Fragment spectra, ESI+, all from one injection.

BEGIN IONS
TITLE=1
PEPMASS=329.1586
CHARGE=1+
121.0645 100 C8H9O+
103.0388 79 C4H7O3+
87.0439 67 C4H7O2+
135.0801 52 C9H11O+ (loss of C7H14O6)
98.9840 38
89.0595 28 C4H9O2+
165.0907 24 C10H13O2+ (loss of C6H12O5)
149.0958 20 C10H13O+ (loss of C6H12O6)
311.1982 16
93.0698 13 C7H9+
END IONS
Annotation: Ion C16H25O7+, likely [M+H]+ of C16H24O7; structure open. Estimated probability 0.91. Observed at 923 s.
Possible structures for C16H24O7 [M+H]+ (probability): O=C(O)COCCOCCOCCOCCOc1ccccc1: 16%; other: 84%

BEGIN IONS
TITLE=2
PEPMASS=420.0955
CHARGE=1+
121.0646 100 C8H9O+
89.0596 83 C4H9O2+
165.0907 56 C10H13O2+
133.0857 48 C6H13O3+
209.1168 13 C12H17O3+
147.0802 8 C10H11O+
177.1118 8 C8H17O4+
87.0440 6 C4H7O2+
93.0698 6 C7H9+
119.0490 2
END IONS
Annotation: Precursor ion composition C16H22NO10S+; no structure assigned. Observed at 943 s.

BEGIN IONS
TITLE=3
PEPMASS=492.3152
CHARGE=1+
121.0645 100 C8H9O+
89.0595 89 C4H9O2+
165.0907 65 C10H13O2+
133.0856 61 C6H13O3+
209.1167 16 C12H17O3+
177.1117 11 C8H17O4+
147.0801 9 C10H11O+
87.0439 9 C4H7O2+
93.0697 4
149.0957 3
END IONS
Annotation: Ion C24H46NO9+, likely [M+NH4]+ of C24H42O9; structure open. Likely class: Phenol ethers. Estimated probability 0.94. Observed at 947 s.

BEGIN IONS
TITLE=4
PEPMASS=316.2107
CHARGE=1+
121.0646 100 C8H9O+ (loss of C8H21NO4)
89.0596 72 C4H9O2+
122.0679 68
165.0908 26 C10H13O2+ (loss of C6H17NO3)
90.0630 22
73.0283 19 C3H5O2+
133.0857 18 C6H13O3+ (loss of C10H17NO2)
166.0941 17
93.0698 9 C7H9+
134.0888 7
END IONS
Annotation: Ion C16H30NO5+, likely [M+NH4]+ of C16H26O5; structure open. Likely class: Phenol ethers. Estimated probability 0.95. Observed at 953 s.
Possible structures for C16H26O5 [M+NH4]+ (probability): 2-[2-[2-(2-ethoxyethoxy)ethoxy]ethoxy]ethoxybenzene, CCOCCOCCOCCOCCOc1ccccc1: 11%; other: 89%

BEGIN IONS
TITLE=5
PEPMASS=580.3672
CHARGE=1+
121.0646 100 C8H9O+
89.0596 97 C4H9O2+
133.0856 58 C6H13O3+
165.0907 53 C10H13O2+
87.0439 14 C4H7O2+
93.0698 10 C7H9+
147.0802 9 C10H11O+
240.0271 9
177.1118 9 C8H17O4+
209.1169 8 C12H17O3+
END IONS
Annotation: Ion C28H54NO11+, likely [M+NH4]+ of C28H50O11; structure open. Likely class: Phenol ethers. Estimated probability 0.92. Observed at 959 s.
Possible structures for C28H50O11 [M+NH4]+ (probability): CCOCCOCCOCCOCCOCCOCCOCCOCCOCCOCCOc1ccccc1: 14%; other: 86%

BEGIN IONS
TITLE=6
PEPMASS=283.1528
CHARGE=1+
125.0959 100 C8H13O+ (loss of C7H10O4)
223.1325 52 C13H19O3+ (loss of C2H4O2)
283.1518 51 precursor
107.0852 41 C8H11+ (loss of C7H12O5)
181.1223 40 C11H17O2+ (loss of C4H6O3)
145.1012 25 C11H13+ (loss of C4H10O5)
265.1226 25
205.1221 24 C13H17O2+ (loss of C2H6O3)
222.0793 24
83.0855 22 C6H11+
END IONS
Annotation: Ion C15H23O5+, likely [M+H]+ of C15H22O5; structure open. Estimated probability 0.92. Observed at 973 s.

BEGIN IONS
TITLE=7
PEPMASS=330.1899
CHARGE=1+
87.0440 100 C4H7O2+
121.0649 4 C8H9O+
165.0908 3
269.9930 2
272.0092 2
98.9841 2
END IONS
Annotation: The ion is C16H28NO6+. Estimated probability 0.90. Observed at 976 s.

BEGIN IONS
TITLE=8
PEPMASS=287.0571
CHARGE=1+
269.0468 100 C15H10ClN2O+ (loss of H2O)
241.0520 70 C14H10ClN2+ (loss of CH2O2)
287.0571 40 precursor
269.1530 31
259.1684 12
269.1164 12
269.1888 10
231.0675 9 C13H12ClN2+ (loss of C2O2)
241.1581 8
227.1426 5
END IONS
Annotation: The ion is C15H12ClN2O2+. Estimated probability 0.99. Observed at 1002 s.

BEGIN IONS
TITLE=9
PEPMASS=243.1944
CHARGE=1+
95.0854 100 C7H11+ (loss of C7H16O3)
109.1010 71 C8H13+ (loss of C6H14O3)
175.1478 58 C13H19+ (loss of CH8O3)
83.0854 48 C6H11+ (loss of C8H16O3)
81.0697 40 C6H9+ (loss of C8H18O3)
97.1011 37 C7H13+ (loss of C7H14O3)
69.0698 24 C5H9+ (loss of C9H18O3)
133.1010 24 C10H13+ (loss of C4H14O3)
225.1268 19
67.0542 19 C5H7+ (loss of C9H20O3)
END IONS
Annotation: Ion C14H27O3+, likely [M+H]+ of C14H26O3; structure open. Estimated probability 0.91. Observed at 1019 s.
Possible structures for C14H26O3 [M+H]+ (probability): methyl 11-oxotridecanoate, CCC(=O)CCCCCCCCCC(=O)OC: 13%; other: 87%

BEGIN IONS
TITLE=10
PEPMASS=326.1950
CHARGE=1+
57.0700 100 C4H9+
165.0907 33 C10H13O2+ (loss of C7H15NO3)
207.1013 11 C12H15O3+ (loss of C5H13NO2)
179.1064 9 C11H15O2+ (loss of C6H13NO3)
111.0803 3
167.0336 2
END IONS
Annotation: Best ion formula, uncertain: C17H28NO5+. Estimated probability 0.79. Observed at 1027 s.

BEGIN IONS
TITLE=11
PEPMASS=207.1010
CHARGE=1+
207.1012 100 precursor
165.0907 95 C10H13O2+ (loss of C2H2O)
179.1063 28 C11H15O2+ (loss of CO)
147.1166 16
189.1634 15
189.1271 13
161.1322 12
133.1009 9 C10H13+ (loss of C2H2O3)
119.0854 8 C9H11+ (loss of C3H4O3)
149.0958 7 C10H13O+ (loss of C2H2O2)
END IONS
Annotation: The ion is C12H15O3+. Estimated probability 1.00. Observed at 1031 s.

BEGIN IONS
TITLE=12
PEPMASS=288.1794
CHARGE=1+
121.0645 100 C8H9O+ (loss of C6H17NO4)
89.0595 65 C4H9O2+ (loss of C10H17NO3)
165.0907 52
133.0856 28 C6H13O3+ (loss of C8H13NO2)
106.0862 22
271.1534 11 C14H23O5+ (loss of NH3)
270.1577 9
88.0756 8
242.1617 7
209.1169 7 C12H17O3+ (loss of C2H9NO2)
END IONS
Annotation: The ion is C14H26NO5+. Likely class: Phenol ethers. Estimated probability 1.00. Observed at 1060 s.

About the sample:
MS platform: Q Exactive HF
Method: LC-HRMS Q Exactive HF, positive mode
Setting: river, Luxembourg monitoring
Extract: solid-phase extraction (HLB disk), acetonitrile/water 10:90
Material: river surface water
Project: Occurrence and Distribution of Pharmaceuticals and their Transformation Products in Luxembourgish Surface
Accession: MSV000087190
